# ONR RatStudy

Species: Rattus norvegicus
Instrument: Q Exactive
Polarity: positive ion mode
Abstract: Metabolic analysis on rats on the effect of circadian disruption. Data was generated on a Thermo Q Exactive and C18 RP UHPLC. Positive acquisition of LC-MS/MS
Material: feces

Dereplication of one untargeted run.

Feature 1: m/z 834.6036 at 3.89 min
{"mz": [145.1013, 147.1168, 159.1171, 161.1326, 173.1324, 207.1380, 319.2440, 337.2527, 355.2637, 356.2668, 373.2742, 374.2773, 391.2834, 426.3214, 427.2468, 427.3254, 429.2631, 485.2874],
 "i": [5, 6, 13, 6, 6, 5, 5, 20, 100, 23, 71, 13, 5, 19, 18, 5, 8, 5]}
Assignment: Tentative composition C48H84NO10+. Estimated probability 0.62.
Peaks: 429.2631 = C26H37O5+; 427.2468 = C26H35O5+; 426.3214 = C24H44NO5+; 391.2834 = C24H39O4+; 373.2742 = C24H37O3+; 355.2637 = C24H35O2+; 337.2527 = C24H33O+; 319.2440 = C24H31+; 207.1380 = C13H19O2+; 173.1324 = C13H17+; 161.1326 = C12H17+; 159.1171 = C12H15+; 147.1168 = C11H15+; 145.1013 = C11H13+

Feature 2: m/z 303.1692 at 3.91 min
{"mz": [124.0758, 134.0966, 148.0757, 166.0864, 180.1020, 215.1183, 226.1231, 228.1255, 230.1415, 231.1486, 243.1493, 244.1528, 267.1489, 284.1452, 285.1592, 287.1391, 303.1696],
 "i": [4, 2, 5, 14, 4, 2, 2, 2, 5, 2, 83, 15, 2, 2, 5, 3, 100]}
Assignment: Ion formula C17H23N2O3+; adduct and structure open. Likely class: Tetrapyrroles and derivatives. Possibly formed in the source. Estimated probability 0.99.
Peaks: 303.1696 = precursor; 285.1592 = C17H21N2O2+ (loss of H2O); 243.1493 = C15H19N2O+ (loss of C2H4O2); 180.1020 = C10H14NO2+; 166.0864 = C9H12NO2+; 148.0757 = C9H10NO+; 124.0758 = C7H10NO+

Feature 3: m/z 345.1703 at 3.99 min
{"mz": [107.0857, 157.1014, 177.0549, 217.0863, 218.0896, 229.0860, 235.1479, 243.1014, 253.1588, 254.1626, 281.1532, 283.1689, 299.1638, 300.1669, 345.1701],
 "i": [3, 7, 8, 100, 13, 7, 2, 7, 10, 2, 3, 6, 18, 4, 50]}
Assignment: C20H25O5+; most likely C20H24O5 as [M+H]+. No structure assigned. Likely class: Prenol lipids. Estimated probability 0.99.
Structure candidates for C20H24O5 [M+H]+, most likely first: CC(C(=O)O)c1ccc2c(c1)C(=O)CC1C(C)(C(=O)O)CCCC21C (in silico) (0.19); CC1(C(=O)O)CCCC2(C)C3=C(CCC12)C(=O)C1=C(CC3)C(=O)OC1 (0.05); not listed (0.76)
Peaks: 345.1701 = precursor; 299.1638 = C19H23O3+ (loss of CH2O2); 283.1689 = C19H23O2+ (loss of CH2O3); 253.1588 = C18H21O+ (loss of C2H4O4); 243.1014 = C15H15O3+; 229.0860 = C14H13O3+; 217.0863 = C13H13O3+; 177.0549 = C10H9O3+; 157.1014 = C12H13+

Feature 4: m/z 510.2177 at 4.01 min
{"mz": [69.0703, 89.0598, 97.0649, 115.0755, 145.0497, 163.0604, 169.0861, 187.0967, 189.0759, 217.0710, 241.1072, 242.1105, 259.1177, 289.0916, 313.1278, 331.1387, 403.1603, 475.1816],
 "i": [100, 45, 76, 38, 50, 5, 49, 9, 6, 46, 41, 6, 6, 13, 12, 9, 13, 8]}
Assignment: C21H36NO13+; most likely C21H32O13 as [M+NH4]+. No structure assigned. Likely class: Carboxylic acids and derivatives. Estimated probability 0.97.
Peaks: 475.1816 = C21H31O12+ (loss of H2O + NH3); 403.1603 = C18H27O10+; 331.1387 = C15H23O8+; 313.1278 = C15H21O7+; 289.0916 = C12H17O8+; 259.1177 = C12H19O6+; 241.1072 = C12H17O5+; 217.0710 = C9H13O6+; 189.0759 = C8H13O5+; 187.0967 = C9H15O4+; 169.0861 = C9H13O3+; 163.0604 = C6H11O5+; 145.0497 = C6H9O4+; 115.0755 = C6H11O2+; 97.0649 = C6H9O+; 89.0598 = C4H9O2+; 69.0703 = C5H9+

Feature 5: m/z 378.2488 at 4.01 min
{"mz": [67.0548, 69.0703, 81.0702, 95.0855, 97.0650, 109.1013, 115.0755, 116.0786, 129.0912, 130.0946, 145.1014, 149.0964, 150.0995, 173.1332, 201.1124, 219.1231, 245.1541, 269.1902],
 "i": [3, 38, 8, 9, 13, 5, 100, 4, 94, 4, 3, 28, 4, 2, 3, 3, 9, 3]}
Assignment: C18H36NO7+; most likely C18H32O7 as [M+NH4]+. No structure assigned. Estimated probability 0.96.
Peaks: 245.1541 = C16H21O2+; 149.0964 = C10H13O+; 129.0912 = C7H13O2+; 115.0755 = C6H11O2+; 109.1013 = C8H13+; 97.0650 = C6H9O+; 95.0855 = C7H11+; 81.0702 = C6H9+; 69.0703 = C5H9+

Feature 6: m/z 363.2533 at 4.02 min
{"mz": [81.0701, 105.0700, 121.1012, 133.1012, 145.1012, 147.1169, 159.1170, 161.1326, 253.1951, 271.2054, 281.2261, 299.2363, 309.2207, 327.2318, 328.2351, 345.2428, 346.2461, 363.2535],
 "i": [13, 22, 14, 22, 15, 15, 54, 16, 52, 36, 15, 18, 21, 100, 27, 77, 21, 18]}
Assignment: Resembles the [M+H]+ spectrum of Digitoxigenin (CC12CCC(O)CC1CCC1C2CCC2(C)C(C3=CC(=O)OC3)CCC12O, m/z 375.2530); the precursor differs by -C. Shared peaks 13, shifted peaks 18. Formula C22H34O4, [M+H]+. The formula is firmer than the structure.
Peaks: 363.2535 = precursor; 345.2428 = C22H33O3+ (loss of H2O); 327.2318 = C22H31O2+ (loss of 2 H2O); 309.2207 = C22H29O+ (loss of 3 H2O); 281.2261 = C21H29+ (loss of CH6O4); 161.1326 = C12H17+; 159.1170 = C12H15+; 147.1169 = C11H15+; 145.1012 = C11H13+; 133.1012 = C10H13+; 121.1012 = C9H13+; 105.0700 = C8H9+; 81.0701 = C6H9+

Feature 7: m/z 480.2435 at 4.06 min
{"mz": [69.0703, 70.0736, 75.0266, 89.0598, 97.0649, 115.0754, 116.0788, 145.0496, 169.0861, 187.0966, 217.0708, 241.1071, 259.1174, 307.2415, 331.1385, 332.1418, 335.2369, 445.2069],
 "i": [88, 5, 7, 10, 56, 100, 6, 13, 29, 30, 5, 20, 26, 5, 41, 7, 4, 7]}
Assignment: C21H38NO11+; most likely C21H34O11 as [M+NH4]+. No structure assigned. Likely class: Carboxylic acids and derivatives. Estimated probability 0.99.
Peaks: 445.2069 = C21H33O10+ (loss of H2O + NH3); 331.1385 = C15H23O8+; 259.1174 = C12H19O6+; 241.1071 = C12H17O5+; 217.0708 = C9H13O6+; 187.0966 = C9H15O4+; 169.0861 = C9H13O3+; 145.0496 = C6H9O4+; 115.0754 = C6H11O2+; 97.0649 = C6H9O+; 89.0598 = C4H9O2+; 69.0703 = C5H9+

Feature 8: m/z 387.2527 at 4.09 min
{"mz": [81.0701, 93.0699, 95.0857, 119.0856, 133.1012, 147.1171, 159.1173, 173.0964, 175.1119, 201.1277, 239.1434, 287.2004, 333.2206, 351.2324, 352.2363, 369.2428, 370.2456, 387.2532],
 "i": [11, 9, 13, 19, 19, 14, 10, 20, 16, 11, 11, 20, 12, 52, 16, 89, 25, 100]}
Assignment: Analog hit: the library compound | CC(CCC(=O)O)C1CCC2C3CC(=O)C4CC(O)CCC4(C)C3CCC12C | [M+H-H2O]+ | delta +13.9793 | +O -H2. (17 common, 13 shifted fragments) That gives C24H35O4+. The link is tentative.
Peaks: 387.2532 = precursor; 369.2428 = C24H33O3+ (loss of H2O); 351.2324 = C24H31O2+ (loss of 2 H2O); 333.2206 = C24H29O+ (loss of 3 H2O); 239.1434 = C17H19O+; 201.1277 = C14H17O+; 175.1119 = C12H15O+; 173.0964 = C12H13O+; 159.1173 = C12H15+; 147.1171 = C11H15+; 133.1012 = C10H13+; 119.0856 = C9H11+; 95.0857 = C7H11+

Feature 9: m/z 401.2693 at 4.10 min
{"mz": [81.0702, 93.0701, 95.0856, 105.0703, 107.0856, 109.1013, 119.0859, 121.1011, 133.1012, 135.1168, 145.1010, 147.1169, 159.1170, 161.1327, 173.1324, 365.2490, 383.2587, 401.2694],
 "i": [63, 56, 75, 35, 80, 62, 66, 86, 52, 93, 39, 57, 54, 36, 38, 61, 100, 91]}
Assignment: Ion formula C25H37O4+; adduct and structure open. Estimated probability 0.99.
Peaks: 401.2694 = precursor; 383.2587 = C25H35O3+ (loss of H2O); 365.2490 = C25H33O2+ (loss of 2 H2O); 173.1324 = C13H17+; 161.1327 = C12H17+; 159.1170 = C12H15+; 147.1169 = C11H15+; 145.1010 = C11H13+; 135.1168 = C10H15+; 133.1012 = C10H13+; 121.1011 = C9H13+; 119.0859 = C9H11+; 109.1013 = C8H13+; 107.0856 = C8H11+; 105.0703 = C8H9+; 95.0856 = C7H11+; 93.0701 = C7H9+; 81.0702 = C6H9+

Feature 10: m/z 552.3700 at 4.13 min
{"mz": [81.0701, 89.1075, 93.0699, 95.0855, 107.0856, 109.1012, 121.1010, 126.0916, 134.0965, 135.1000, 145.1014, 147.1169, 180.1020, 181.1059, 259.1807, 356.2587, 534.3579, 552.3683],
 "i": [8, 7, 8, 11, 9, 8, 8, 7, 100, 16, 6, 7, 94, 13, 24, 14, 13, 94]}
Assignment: Level 4: C34H50NO5+.
Peaks: 552.3683 = precursor; 534.3579 = C34H48NO4+ (loss of H2O); 356.2587 = C23H34NO2+; 180.1020 = C10H14NO2+; 147.1169 = C11H15+; 145.1014 = C11H13+; 134.0965 = C9H12N+; 126.0916 = C7H12NO+; 121.1010 = C9H13+; 109.1012 = C8H13+; 107.0856 = C8H11+; 95.0855 = C7H11+; 93.0699 = C7H9+; 81.0701 = C6H9+

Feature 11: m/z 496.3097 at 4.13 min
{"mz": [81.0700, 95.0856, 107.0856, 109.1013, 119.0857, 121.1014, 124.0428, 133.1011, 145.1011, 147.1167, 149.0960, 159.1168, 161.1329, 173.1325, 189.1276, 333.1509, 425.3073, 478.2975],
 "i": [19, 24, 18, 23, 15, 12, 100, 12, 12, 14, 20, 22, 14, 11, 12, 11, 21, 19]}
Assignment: Level 3: related to the [M+H-H2O]+ ion of (((3a,4b,7a)-3,4,7-trihydroxy-24-oxocholan-24-yl)amino)ethanesulfonic acid, CC(CCC(=O)NCCS(=O)(=O)O)C1CCC2C3C(O)CC4C(O)C(O)CCC4(C)C3CCC12C, with +CH2 -O (-1.9793 Da). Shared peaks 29, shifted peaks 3. Ion formula C27H46NO5S+. The link is tentative.
Peaks: 189.1276 = C13H17O+; 173.1325 = C13H17+; 161.1329 = C12H17+; 159.1168 = C12H15+; 147.1167 = C11H15+; 145.1011 = C11H13+; 133.1011 = C10H13+; 124.0428 = C3H10NO2S+; 121.1014 = C9H13+; 119.0857 = C9H11+; 109.1013 = C8H13+; 107.0856 = C8H11+; 95.0856 = C7H11+; 81.0700 = C6H9+

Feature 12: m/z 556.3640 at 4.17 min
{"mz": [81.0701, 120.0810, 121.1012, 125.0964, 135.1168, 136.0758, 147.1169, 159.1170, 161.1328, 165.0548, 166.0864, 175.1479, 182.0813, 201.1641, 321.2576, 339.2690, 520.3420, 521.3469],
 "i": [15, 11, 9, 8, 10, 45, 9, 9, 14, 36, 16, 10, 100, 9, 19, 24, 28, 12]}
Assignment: Tyr-DCA, CC(CCC(=O)NC(Cc1ccc(O)cc1)C(=O)O)C1CCC2C3CCC4CC(O)CCC4(C)C3CC(O)C12C or a close isomer (C33H49NO6, [M+H]+). Likely class: Steroids and steroid derivatives. Estimated probability 0.97.
Structure candidates for C33H49NO6 [M+H]+, most likely first: Tyr-DCA, CC(CCC(=O)NC(Cc1ccc(O)cc1)C(=O)O)C1CCC2C3CCC4CC(O)CCC4(C)C3CC(O)C12C (0.35); Tyr-CDCA, CC(CCC(=O)NC(Cc1ccc(O)cc1)C(=O)O)C1CCC2C3C(O)CC4CC(O)CCC4(C)C3CCC12C (0.08); not listed (0.57)
Peaks: 520.3420 = C33H46NO4+ (loss of 2 H2O); 339.2690 = C24H35O+; 321.2576 = C24H33+; 201.1641 = C15H21+; 182.0813 = C9H12NO3+; 175.1479 = C13H19+; 166.0864 = C9H12NO2+; 165.0548 = C9H9O3+; 161.1328 = C12H17+; 159.1170 = C12H15+; 147.1169 = C11H15+; 136.0758 = C8H10NO+; 135.1168 = C10H15+; 125.0964 = C8H13O+; 121.1012 = C9H13+; 120.0810 = C8H10N+; 81.0701 = C6H9+

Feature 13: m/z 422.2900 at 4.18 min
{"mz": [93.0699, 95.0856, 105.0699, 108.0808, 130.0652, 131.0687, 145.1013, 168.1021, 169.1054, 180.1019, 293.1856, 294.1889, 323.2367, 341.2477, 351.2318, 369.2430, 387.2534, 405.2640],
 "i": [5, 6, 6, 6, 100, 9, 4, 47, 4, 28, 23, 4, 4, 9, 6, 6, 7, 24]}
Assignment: Ion formula C24H40NO5+; adduct and structure open. Likely class: Steroids and steroid derivatives. Estimated probability 1.00.
Peaks: 405.2640 = C24H37O5+ (loss of NH3); 387.2534 = C24H35O4+ (loss of H2O + NH3); 369.2430 = C24H33O3+ (loss of 2 H2O + NH3); 351.2318 = C24H31O2+ (loss of H9NO3); 341.2477 = C23H33O2+ (loss of CH7NO3); 323.2367 = C23H31O+ (loss of CH9NO4); 180.1019 = C10H14NO2+; 168.1021 = C9H14NO2+; 105.0699 = C8H9+; 95.0856 = C7H11+; 93.0699 = C7H9+

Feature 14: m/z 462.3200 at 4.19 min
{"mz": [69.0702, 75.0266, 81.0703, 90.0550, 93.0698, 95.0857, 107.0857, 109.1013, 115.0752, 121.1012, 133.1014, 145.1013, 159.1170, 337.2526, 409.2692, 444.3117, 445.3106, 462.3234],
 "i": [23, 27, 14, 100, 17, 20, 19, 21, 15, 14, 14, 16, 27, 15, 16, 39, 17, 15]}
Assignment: Ion formula C27H44NO5+; adduct and structure open. Likely class: Steroids and steroid derivatives. Estimated probability 1.00.
Peaks: 462.3234 = precursor; 444.3117 = C27H42NO4+ (loss of H2O); 337.2526 = C24H33O+; 159.1170 = C12H15+; 145.1013 = C11H13+; 133.1014 = C10H13+; 121.1012 = C9H13+; 115.0752 = C6H11O2+; 109.1013 = C8H13+; 107.0857 = C8H11+; 95.0857 = C7H11+; 93.0698 = C7H9+; 90.0550 = C3H8NO2+; 81.0703 = C6H9+; 69.0702 = C5H9+

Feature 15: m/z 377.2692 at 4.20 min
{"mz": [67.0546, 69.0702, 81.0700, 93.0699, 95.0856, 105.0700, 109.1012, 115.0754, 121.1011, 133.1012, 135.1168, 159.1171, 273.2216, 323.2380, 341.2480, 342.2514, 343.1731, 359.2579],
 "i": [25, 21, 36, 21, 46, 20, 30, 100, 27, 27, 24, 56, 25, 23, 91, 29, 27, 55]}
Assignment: C23H37O4+; most likely C23H36O4 as [M+H]+. No structure assigned. Likely class: Steroids and steroid derivatives. Estimated probability 0.76.
Structure candidates for C23H36O4 [M+H]+, most likely first: CC(CC(=O)O)C1CCC2C3CC(O)C4CC(=O)CCC4(C)C3CCC12C (0.11); Nor-3k, 7a-COOH, CC(CC(=O)O)C1CCC2C3C(O)CC4CC(=O)CCC4(C)C3CCC12C (0.04); CC(CC(=O)O)C1CCC2C3C=CC4CC(O)CCC4(C)C3CC(O)C12C (0.04); not listed (0.81)
Peaks: 359.2579 = C23H35O3+ (loss of H2O); 341.2480 = C23H33O2+ (loss of 2 H2O); 323.2380 = C23H31O+ (loss of 3 H2O); 273.2216 = C19H29O+; 159.1171 = C12H15+; 135.1168 = C10H15+; 133.1012 = C10H13+; 121.1011 = C9H13+; 115.0754 = C6H11O2+; 109.1012 = C8H13+; 105.0700 = C8H9+; 95.0856 = C7H11+; 93.0699 = C7H9+; 81.0700 = C6H9+; 69.0702 = C5H9+; 67.0546 = C5H7+

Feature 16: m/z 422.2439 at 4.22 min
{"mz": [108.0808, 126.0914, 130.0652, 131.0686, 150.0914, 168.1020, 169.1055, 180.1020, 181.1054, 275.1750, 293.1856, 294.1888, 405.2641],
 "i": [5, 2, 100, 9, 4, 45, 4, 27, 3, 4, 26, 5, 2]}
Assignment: C25H32N3O3+; most likely C25H31N3O3 as [M+H]+. No structure assigned. Estimated probability 0.90.
Peaks: 293.1856 = C16H25N2O3+; 180.1020 = C10H14NO2+; 168.1020 = C9H14NO2+; 150.0914 = C9H12NO+; 130.0652 = C9H8N+; 108.0808 = C7H10N+

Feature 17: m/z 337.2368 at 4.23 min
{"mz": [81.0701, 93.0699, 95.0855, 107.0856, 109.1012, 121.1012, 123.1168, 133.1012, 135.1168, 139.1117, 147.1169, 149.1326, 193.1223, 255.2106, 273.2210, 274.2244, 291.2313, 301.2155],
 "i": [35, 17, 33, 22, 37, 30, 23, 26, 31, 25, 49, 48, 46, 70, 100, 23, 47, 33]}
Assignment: C20H33O4+; most likely C20H32O4 as [M+H]+. No structure assigned. Estimated probability 0.87.
Peaks: 301.2155 = C20H29O2+ (loss of 2 H2O); 291.2313 = C19H31O2+ (loss of CH2O2); 273.2210 = C19H29O+ (loss of CH2O2 + H2O); 255.2106 = C19H27+ (loss of CH6O4); 193.1223 = C12H17O2+; 149.1326 = C11H17+; 147.1169 = C11H15+; 139.1117 = C9H15O+; 135.1168 = C10H15+; 133.1012 = C10H13+; 123.1168 = C9H15+; 121.1012 = C9H13+; 109.1012 = C8H13+; 107.0856 = C8H11+; 95.0855 = C7H11+; 93.0699 = C7H9+; 81.0701 = C6H9+

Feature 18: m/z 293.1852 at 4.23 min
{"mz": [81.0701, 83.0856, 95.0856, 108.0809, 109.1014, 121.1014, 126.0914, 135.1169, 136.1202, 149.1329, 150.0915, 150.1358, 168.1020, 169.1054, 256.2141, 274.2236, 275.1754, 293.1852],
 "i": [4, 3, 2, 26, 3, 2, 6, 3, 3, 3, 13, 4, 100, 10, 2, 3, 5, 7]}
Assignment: Ion formula C16H25N2O3+; adduct and structure open. Estimated probability 0.98.
Peaks: 293.1852 = precursor; 275.1754 = C16H23N2O2+ (loss of H2O); 168.1020 = C9H14NO2+; 150.0915 = C9H12NO+; 126.0914 = C7H12NO+; 108.0809 = C7H10N+

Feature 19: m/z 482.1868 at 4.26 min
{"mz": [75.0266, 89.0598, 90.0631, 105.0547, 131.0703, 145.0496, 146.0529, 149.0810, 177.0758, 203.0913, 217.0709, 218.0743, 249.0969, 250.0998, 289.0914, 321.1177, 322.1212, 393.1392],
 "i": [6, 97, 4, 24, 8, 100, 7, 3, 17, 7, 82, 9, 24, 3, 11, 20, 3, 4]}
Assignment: C19H32NO13+; most likely C19H28O13 as [M+NH4]+. No structure assigned. Likely class: Carboxylic acids and derivatives. Estimated probability 0.91.
Structure candidates for C19H28O13 [M+NH4]+, most likely first: COC(=O)C(C)OC(=O)C(C)OC(=O)C(C)OC(=O)C(C)OC(=O)C(C)OC(=O)C(C)O (0.47); not listed (0.53)
Peaks: 321.1177 = C13H21O9+; 289.0914 = C12H17O8+; 249.0969 = C10H17O7+; 217.0709 = C9H13O6+; 203.0913 = C9H15O5+; 177.0758 = C7H13O5+; 145.0496 = C6H9O4+; 131.0703 = C6H11O3+; 105.0547 = C4H9O3+; 89.0598 = C4H9O2+

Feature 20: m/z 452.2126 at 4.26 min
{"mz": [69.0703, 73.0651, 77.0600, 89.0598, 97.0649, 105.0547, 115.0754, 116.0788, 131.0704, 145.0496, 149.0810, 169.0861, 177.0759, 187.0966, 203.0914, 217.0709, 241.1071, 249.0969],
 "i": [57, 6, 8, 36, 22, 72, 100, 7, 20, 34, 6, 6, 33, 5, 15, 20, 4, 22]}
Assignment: C19H34NO11+; most likely C19H30O11 as [M+NH4]+. No structure assigned. Estimated probability 0.92.
Peaks: 249.0969 = C10H17O7+; 217.0709 = C9H13O6+; 203.0914 = C9H15O5+; 187.0966 = C9H15O4+; 177.0759 = C7H13O5+; 169.0861 = C9H13O3+; 149.0810 = C6H13O4+; 145.0496 = C6H9O4+; 131.0704 = C6H11O3+; 115.0754 = C6H11O2+; 105.0547 = C4H9O3+; 97.0649 = C6H9O+; 89.0598 = C4H9O2+; 77.0600 = C3H9O2+; 73.0651 = C4H9O+; 69.0703 = C5H9+

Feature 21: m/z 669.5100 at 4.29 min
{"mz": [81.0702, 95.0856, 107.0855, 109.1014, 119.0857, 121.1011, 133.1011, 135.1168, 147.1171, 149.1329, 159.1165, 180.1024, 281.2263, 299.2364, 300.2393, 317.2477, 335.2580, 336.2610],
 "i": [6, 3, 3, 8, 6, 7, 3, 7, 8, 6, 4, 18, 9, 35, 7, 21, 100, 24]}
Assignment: Ion formula C42H69O6+; adduct and structure open. Likely class: Steroids and steroid derivatives. Estimated probability 0.96.
Peaks: 335.2580 = C21H35O3+; 317.2477 = C21H33O2+; 299.2364 = C21H31O+; 281.2263 = C21H29+; 149.1329 = C11H17+; 147.1171 = C11H15+; 135.1168 = C10H15+; 121.1011 = C9H13+; 119.0857 = C9H11+; 109.1014 = C8H13+; 81.0702 = C6H9+

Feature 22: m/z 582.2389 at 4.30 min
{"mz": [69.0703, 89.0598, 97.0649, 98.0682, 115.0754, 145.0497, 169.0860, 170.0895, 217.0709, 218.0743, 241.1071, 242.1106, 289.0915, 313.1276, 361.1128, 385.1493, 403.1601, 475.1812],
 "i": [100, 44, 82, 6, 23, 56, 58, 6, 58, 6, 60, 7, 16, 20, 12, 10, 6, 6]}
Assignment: C24H40NO15+; most likely C24H36O15 as [M+NH4]+. No structure assigned. Likely class: Carboxylic acids and derivatives. Estimated probability 0.98.
Peaks: 475.1812 = C21H31O12+; 403.1601 = C18H27O10+; 385.1493 = C18H25O9+; 361.1128 = C15H21O10+; 313.1276 = C15H21O7+; 289.0915 = C12H17O8+; 241.1071 = C12H17O5+; 217.0709 = C9H13O6+; 169.0860 = C9H13O3+; 145.0497 = C6H9O4+; 115.0754 = C6H11O2+; 97.0649 = C6H9O+; 89.0598 = C4H9O2+; 69.0703 = C5H9+

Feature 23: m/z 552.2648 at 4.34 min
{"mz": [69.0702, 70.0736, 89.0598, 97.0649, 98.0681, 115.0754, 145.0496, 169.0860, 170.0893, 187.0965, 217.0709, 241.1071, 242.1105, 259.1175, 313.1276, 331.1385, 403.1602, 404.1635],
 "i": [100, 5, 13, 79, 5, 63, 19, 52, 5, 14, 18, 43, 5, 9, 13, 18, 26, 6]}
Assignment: C24H42NO13+; most likely C24H38O13 as [M+NH4]+. No structure assigned. Estimated probability 0.99.
Peaks: 403.1602 = C18H27O10+; 331.1385 = C15H23O8+; 313.1276 = C15H21O7+; 259.1175 = C12H19O6+; 241.1071 = C12H17O5+; 217.0709 = C9H13O6+; 187.0965 = C9H15O4+; 169.0860 = C9H13O3+; 145.0496 = C6H9O4+; 115.0754 = C6H11O2+; 97.0649 = C6H9O+; 89.0598 = C4H9O2+; 69.0702 = C5H9+

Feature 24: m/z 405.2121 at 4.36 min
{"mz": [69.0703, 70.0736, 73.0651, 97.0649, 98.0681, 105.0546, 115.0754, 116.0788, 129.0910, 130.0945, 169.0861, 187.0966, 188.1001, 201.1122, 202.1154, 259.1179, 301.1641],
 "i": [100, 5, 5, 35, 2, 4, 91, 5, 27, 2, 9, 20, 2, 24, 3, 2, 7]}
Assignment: C19H33O9+; most likely C19H32O9 as [M+H]+. No structure assigned. Estimated probability 0.95.
Peaks: 301.1641 = C15H25O6+; 201.1122 = C10H17O4+; 187.0966 = C9H15O4+; 169.0861 = C9H13O3+; 129.0910 = C7H13O2+; 115.0754 = C6H11O2+; 97.0649 = C6H9O+; 73.0651 = C4H9O+; 69.0703 = C5H9+

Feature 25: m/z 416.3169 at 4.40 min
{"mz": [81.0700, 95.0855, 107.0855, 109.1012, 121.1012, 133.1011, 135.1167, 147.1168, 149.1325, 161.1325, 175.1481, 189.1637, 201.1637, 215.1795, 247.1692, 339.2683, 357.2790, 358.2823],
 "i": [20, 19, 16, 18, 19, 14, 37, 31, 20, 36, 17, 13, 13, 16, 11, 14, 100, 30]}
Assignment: Ion formula C26H42NO3+; adduct and structure open. Estimated probability 0.96.
Peaks: 357.2790 = C24H37O2+ (loss of C2H5NO); 339.2683 = C24H35O+ (loss of C2H7NO2); 247.1692 = C16H23O2+; 215.1795 = C16H23+; 201.1637 = C15H21+; 189.1637 = C14H21+; 175.1481 = C13H19+; 161.1325 = C12H17+; 149.1325 = C11H17+; 147.1168 = C11H15+; 135.1167 = C10H15+; 133.1011 = C10H13+; 121.1012 = C9H13+; 109.1012 = C8H13+; 107.0855 = C8H11+; 95.0855 = C7H11+; 81.0700 = C6H9+

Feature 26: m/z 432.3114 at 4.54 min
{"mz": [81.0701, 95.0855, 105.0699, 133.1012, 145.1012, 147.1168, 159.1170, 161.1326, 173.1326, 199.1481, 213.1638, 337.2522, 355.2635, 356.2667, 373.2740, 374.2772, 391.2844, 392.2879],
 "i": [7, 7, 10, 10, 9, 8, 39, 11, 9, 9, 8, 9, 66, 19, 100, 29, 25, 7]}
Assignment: Ion formula C26H42NO4+; adduct and structure open. Another ion of the same compound would help confirm this. Estimated probability 0.95.
Peaks: 391.2844 = C24H39O4+ (loss of C2H3N); 373.2740 = C24H37O3+ (loss of C2H5NO); 355.2635 = C24H35O2+ (loss of C2H7NO2); 337.2522 = C24H33O+ (loss of C2H9NO3); 213.1638 = C16H21+; 199.1481 = C15H19+; 173.1326 = C13H17+; 161.1326 = C12H17+; 159.1170 = C12H15+; 147.1168 = C11H15+; 145.1012 = C11H13+; 133.1012 = C10H13+; 105.0699 = C8H9+; 95.0855 = C7H11+; 81.0701 = C6H9+

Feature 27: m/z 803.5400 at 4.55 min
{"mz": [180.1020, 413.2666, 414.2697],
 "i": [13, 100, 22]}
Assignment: Ion formula C48H76NaO8+; adduct and structure open. Estimated probability 0.96.

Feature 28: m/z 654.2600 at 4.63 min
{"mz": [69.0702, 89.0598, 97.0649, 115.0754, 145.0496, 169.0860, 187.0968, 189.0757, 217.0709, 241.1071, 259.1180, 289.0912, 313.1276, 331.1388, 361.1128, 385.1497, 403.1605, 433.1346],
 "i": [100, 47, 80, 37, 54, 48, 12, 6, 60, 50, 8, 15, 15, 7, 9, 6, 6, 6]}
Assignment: C27H44NO17+; most likely C27H40O17 as [M+NH4]+. No structure assigned. Likely class: Carboxylic acids and derivatives. Estimated probability 0.92.
Peaks: 433.1346 = C18H25O12+; 403.1605 = C18H27O10+; 385.1497 = C18H25O9+; 361.1128 = C15H21O10+; 331.1388 = C15H23O8+; 313.1276 = C15H21O7+; 289.0912 = C12H17O8+; 259.1180 = C12H19O6+; 241.1071 = C12H17O5+; 217.0709 = C9H13O6+; 189.0757 = C8H13O5+; 187.0968 = C9H15O4+; 169.0860 = C9H13O3+; 145.0496 = C6H9O4+; 115.0754 = C6H11O2+; 97.0649 = C6H9O+; 89.0598 = C4H9O2+; 69.0702 = C5H9+

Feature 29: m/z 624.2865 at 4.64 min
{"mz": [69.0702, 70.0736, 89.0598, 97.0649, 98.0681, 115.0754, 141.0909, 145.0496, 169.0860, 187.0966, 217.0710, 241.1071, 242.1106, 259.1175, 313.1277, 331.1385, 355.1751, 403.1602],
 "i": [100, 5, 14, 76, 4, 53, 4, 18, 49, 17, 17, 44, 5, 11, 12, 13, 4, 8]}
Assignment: C27H46NO15+; most likely C27H42O15 as [M+NH4]+. No structure assigned. Likely class: Carboxylic acids and derivatives. Estimated probability 0.98.
Peaks: 403.1602 = C18H27O10+; 331.1385 = C15H23O8+; 313.1277 = C15H21O7+; 259.1175 = C12H19O6+; 241.1071 = C12H17O5+; 217.0710 = C9H13O6+; 187.0966 = C9H15O4+; 169.0860 = C9H13O3+; 145.0496 = C6H9O4+; 141.0909 = C8H13O2+; 115.0754 = C6H11O2+; 97.0649 = C6H9O+; 89.0598 = C4H9O2+; 69.0702 = C5H9+
